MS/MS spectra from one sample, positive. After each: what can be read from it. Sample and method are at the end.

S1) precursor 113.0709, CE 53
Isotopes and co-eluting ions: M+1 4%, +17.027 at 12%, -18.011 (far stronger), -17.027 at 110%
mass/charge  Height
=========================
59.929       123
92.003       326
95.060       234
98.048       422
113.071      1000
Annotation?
The ion is C5H9N2O+. RT 21.7 min.
Peak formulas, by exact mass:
- 113.071 = C5H9N2O+ precursor
- 95.060 = C5H7N2+

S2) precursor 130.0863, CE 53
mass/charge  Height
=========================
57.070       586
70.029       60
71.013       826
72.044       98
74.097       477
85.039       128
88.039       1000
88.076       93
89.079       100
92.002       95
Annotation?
Ion C6H12NO2+, likely [M+H]+ of C6H11NO2; structure open. RT 21.5 min.
Peak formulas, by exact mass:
- 88.076 = C4H10NO+
- 88.039 = C3H6NO2+
- 74.097 = C4H12N+
- 72.044 = C3H6NO+
- 71.013 = C3H3O2+
- 70.029 = C3H4NO+
- 57.070 = C4H9+
Ranked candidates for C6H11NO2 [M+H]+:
- CC(C)NC(=O)C=CO (in silico) (0.09)
- 3-propoxyprop-2-enamide, CCCOC=CC(N)=O (0.03)
- 3-hydroxy-N-propylprop-2-enamide, CCCNC(=O)C=CO (0.03)
- something else (0.85)

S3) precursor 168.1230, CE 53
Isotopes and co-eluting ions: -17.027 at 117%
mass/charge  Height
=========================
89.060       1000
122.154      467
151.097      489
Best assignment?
The ion is C6H18NO4+. RT 21.7 min.
Peak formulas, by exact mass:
- 151.097 = C6H15O4+
- 89.060 = C4H9O2+
Ranked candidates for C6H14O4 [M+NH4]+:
- Triethylene glycol, OCCOCCOCCO (0.30)
- something else (0.70)

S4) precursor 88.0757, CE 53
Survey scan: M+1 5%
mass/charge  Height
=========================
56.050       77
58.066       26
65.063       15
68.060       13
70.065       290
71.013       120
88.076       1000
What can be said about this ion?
Ion C4H10NO+, likely [M+H]+ of C4H9NO; structure open. RT 21.6 min.
Peak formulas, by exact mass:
- 88.076 = C4H10NO+ precursor
- 70.065 = C4H8N+
- 58.066 = C3H8N+
- 56.050 = C3H6N+
Ranked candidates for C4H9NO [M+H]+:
- 2-(1-Aziridinyl)ethanol, OCCN1CC1 (0.29)
- Morpholine, C1COCCN1 (0.09)
- N-butan-2-ylidenehydroxylamine, CCC(C)=NO (0.08)
- butanal oxime, CCCC=NO (0.08)
- something else (0.46)

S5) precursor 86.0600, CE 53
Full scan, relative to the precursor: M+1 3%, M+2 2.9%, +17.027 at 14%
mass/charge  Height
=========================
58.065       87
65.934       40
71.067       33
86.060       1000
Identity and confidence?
The ion is C4H8NO+. RT 21.6 min.
Peak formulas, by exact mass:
- 86.060 = C4H8NO+ precursor
- 58.065 = C3H8N+
Ranked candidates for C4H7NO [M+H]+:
- 1,3-dimethylaziridin-2-one, CC1C(=O)N1C (0.18)
- 3-ethylaziridin-2-one, CCC1NC1=O (0.05)
- 3,3-dimethylaziridin-2-one, CC1(C)NC1=O (0.04)
- something else (0.73)

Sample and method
Instrument: Thermo Q Exactive Orbitrap
This injection: run type: blank
Title: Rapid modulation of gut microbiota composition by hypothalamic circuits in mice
